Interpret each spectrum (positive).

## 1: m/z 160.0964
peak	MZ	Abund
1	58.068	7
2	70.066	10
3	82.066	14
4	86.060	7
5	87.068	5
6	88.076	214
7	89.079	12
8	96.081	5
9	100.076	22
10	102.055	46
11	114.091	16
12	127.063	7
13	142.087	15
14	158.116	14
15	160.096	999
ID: Ion C7H14NO3+, likely [M+H]+ of C7H13NO3; structure open. Retention 16 s.
Annotated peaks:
- 70.066 C4H8N+ (loss of C3H6O3)
- 82.066 C5H8N+ (loss of C2H6O3)
- 88.076 C4H10NO+ (loss of C3H4O2)
- 100.076 C5H10NO+ (loss of C2H4O2)
- 102.055 C4H8NO2+ (loss of C3H6O)
- 114.091 C6H12NO+ (loss of CH2O2)
- 160.096 C7H14NO3+ (precursor)

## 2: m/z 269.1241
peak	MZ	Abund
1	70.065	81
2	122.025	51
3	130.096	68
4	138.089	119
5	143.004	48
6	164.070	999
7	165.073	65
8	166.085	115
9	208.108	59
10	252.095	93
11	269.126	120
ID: Ion C11H17N4O4+, likely [M+H]+ of C11H16N4O4; structure open. Class: Carboxylic acids and derivatives. Retention 81 s.
Annotated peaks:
- 70.065 C4H8N+
- 138.089 C6H10N4+•
- 164.070 C9H10NO2+
- 166.085 C7H10N4O+•
- 208.108 C10H14N3O2+ (loss of CH3NO2)
- 269.126 C11H17N4O4+ (precursor)

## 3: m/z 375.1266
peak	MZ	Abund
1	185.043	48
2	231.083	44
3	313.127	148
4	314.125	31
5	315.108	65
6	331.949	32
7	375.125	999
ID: Ion C14H24NaO10+, likely [M+Na]+ of C14H24O10; structure open. Retention 162 s.
Candidates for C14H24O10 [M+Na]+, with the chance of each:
- CCOC1OC(COC(=O)CC(C)(O)CC(=O)O)C(O)C(O)C1O (28%)
- CCOC1OC(CO)C(OC(=O)CC(C)(O)CC(=O)O)C(O)C1O (8%)
- other (64%)
Annotated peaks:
- 231.083 C8H16NaO6+
- 313.127 C13H22NaO7+ (loss of CH2O3)
- 315.108 C14H19O8+ (loss of H5NaO2)
- 375.125 C14H24NaO10+ (precursor)

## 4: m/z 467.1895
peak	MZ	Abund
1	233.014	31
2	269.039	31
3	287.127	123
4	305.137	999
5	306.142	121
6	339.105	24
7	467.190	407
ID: Ion C21H32NaO10+, likely [M+Na]+ of C21H32O10; structure open. Retention 181 s.

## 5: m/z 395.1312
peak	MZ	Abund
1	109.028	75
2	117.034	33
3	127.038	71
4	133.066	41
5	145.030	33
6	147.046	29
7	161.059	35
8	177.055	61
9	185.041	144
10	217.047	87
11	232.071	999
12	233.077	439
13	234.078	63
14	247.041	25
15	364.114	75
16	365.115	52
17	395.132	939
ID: Level 2: Syringin | C17H24O9 | [M+Na]+ | COc1cc(C=CCO)cc(OC)c1OC1OC(CO)C(O)C(O)C1O A positional isomer or stereoisomer could give the same spectrum. Retention 197 s.
Annotated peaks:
- 185.041 C6H10NaO5+
- 217.047 C10H10NaO4+
- 232.071 C11H13NaO4+•
- 233.077 C11H14NaO4+
- 395.132 C17H24NaO9+ (precursor)

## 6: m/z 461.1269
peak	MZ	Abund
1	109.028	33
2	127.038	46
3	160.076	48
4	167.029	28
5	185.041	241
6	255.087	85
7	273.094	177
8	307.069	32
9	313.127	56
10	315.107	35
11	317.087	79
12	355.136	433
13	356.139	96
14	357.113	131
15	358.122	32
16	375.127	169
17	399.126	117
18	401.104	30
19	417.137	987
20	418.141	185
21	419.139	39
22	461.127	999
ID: Ion C17H26NaO13+, likely [M+Na]+ of C17H26O13; structure open. Retention 198 s.
Annotated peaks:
- 127.038 C6H7O3+
- 185.041 C6H10NaO5+
- 255.087 C12H15O6+
- 273.094 C10H18NaO7+
- 313.127 C15H21O7+
- 317.087 C13H17O9+
- 355.136 C15H24NaO8+
- 399.126 C16H24NaO10+ (loss of CH2O3)
- 417.137 C16H26NaO11+ (loss of CO2)
- 461.127 C17H26NaO13+ (precursor)

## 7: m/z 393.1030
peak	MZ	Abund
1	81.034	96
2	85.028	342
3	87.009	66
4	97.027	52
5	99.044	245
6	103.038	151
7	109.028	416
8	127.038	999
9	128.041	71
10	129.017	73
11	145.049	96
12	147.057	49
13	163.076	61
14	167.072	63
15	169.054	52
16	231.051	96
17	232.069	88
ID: The ion is C15H21O12+. Retention 199 s.
Annotated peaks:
- 81.034 C5H5O+
- 85.028 C4H5O2+
- 99.044 C5H7O2+
- 103.038 C4H7O3+
- 109.028 C6H5O2+
- 127.038 C6H7O3+
- 129.017 C5H5O4+
- 145.049 C6H9O4+

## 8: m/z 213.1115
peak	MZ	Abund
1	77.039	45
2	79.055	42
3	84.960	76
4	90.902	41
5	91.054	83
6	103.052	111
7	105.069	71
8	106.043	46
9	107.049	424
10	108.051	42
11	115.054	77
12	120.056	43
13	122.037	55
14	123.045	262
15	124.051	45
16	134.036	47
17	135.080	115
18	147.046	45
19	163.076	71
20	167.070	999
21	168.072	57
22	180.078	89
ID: Ion C11H17O4+, likely [M+H]+ of C11H16O4; structure open. Class: Phenols. Retention 200 s.
Annotated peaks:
- 77.039 C6H5+
- 79.055 C6H7+
- 91.054 C7H7+
- 105.069 C8H9+
- 107.049 C7H7O+
- 115.054 C9H7+ (loss of C2H10O4)
- 135.080 C9H11O+ (loss of C2H6O3)
- 163.076 C10H11O2+ (loss of CH6O2)
- 167.070 C9H11O3+ (loss of C2H6O)

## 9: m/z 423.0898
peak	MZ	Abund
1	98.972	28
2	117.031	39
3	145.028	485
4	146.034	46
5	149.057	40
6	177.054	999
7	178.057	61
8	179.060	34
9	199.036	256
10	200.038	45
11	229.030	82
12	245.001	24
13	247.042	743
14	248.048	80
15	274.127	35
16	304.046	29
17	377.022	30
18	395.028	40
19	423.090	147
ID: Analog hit: 4-Feruloylquinic acid | COc1cc(C=CC(=O)OC2C(O)CC(O)(C(=O)O)CC2O)ccc1O | [M+Na]+ | delta +31.9898 | +O2. Ion C17H20NaO11+, neutral C17H20O11. The scaffold is a hypothesis. Retention 205 s.
Annotated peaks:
- 117.031 C6H6NaO+
- 145.028 C9H5O2+
- 149.057 C7H10NaO2+
- 177.054 C10H9O3+
- 199.036 C10H8NaO3+
- 247.042 C7H12NaO8+
- 423.090 C17H20NaO11+ (precursor)

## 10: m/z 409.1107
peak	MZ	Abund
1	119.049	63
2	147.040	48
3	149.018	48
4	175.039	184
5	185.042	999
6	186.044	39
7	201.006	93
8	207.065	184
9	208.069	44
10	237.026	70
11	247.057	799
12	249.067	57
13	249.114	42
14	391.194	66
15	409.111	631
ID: Ion C17H22NaO10+, likely [M+Na]+ of C17H22O10; structure open. Class: Cinnamic acids and derivatives. Retention 208 s.
Candidates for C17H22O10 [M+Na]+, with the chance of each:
- Sinapoylhexoside, COc1cc(C=CC(=O)OC2OC(CO)C(O)C(O)C2O)cc(OC)c1O (30%)
- COc1cc(C=CC(=O)OC(C=O)C(O)C(O)C(O)CO)cc(OC)c1O (3%)
- other (67%)
Annotated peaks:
- 119.049 C8H7O+
- 175.039 C10H7O3+
- 185.042 C6H10NaO5+
- 207.065 C11H11O4+
- 247.057 C11H12NaO5+
- 409.111 C17H22NaO10+ (precursor)

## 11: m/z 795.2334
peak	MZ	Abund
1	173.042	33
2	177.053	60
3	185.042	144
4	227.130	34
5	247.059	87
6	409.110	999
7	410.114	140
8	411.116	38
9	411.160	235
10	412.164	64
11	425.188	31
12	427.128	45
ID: The ion is C34H44NaO20+. Retention 209 s.
Annotated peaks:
- 185.042 C6H10NaO5+
- 247.059 C13H11O5+

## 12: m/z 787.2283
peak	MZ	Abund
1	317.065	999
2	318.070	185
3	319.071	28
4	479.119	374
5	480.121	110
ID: The ion is C34H43O21+. Retention 215 s.
Candidates, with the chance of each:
- COc1cc(-c2oc3cc(OC4OC(COC5OC(C)C(O)C(O)C5O)C(O)C(O)C4O)cc(O)c3c(=O)c2OC2OC(CO)C(O)C(O)C2O)ccc1O as [M+H]+ (12%)
- COc1cc(-c2oc3cc(OC4OC(CO)C(O)C(O)C4O)cc(O)c3c(=O)c2OC2OC(COC3OC(C)C(O)C(O)C3O)C(O)C(O)C2O)ccc1O as [M+H]+ (8%)
- COc1ccc(-c2oc3cc(OC4OC(CO)C(O)C(O)C4O)cc(O)c3c(=O)c2OC2OC(COC3OC(C)C(O)C(O)C3O)C(O)C(O)C2O)cc1O as [M+H]+ (7%)
- COc1cc(-c2[o+]c3cc(O)cc(OC4OC(CO)C(O)C(O)C4O)c3cc2OC2OC(COC3OC(C)C(O)C(O)C3O)C(O)C(O)C2O)cc(O)c1O as [M]+ (7%)
- other (66%)
Annotated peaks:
- 317.065 C16H13O7+
- 479.119 C22H23O12+

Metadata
Source given for the study: food metagenome
Instrument: maXis
Preparation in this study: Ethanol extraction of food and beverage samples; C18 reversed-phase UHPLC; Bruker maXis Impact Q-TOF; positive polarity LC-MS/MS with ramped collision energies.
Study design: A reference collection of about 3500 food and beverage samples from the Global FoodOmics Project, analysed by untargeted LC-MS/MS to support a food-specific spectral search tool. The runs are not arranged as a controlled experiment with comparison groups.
Extract: ethanol
Material: food and beverage
Method: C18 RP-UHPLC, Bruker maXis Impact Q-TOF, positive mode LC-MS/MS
Title: Global Foodomics dataset 3500
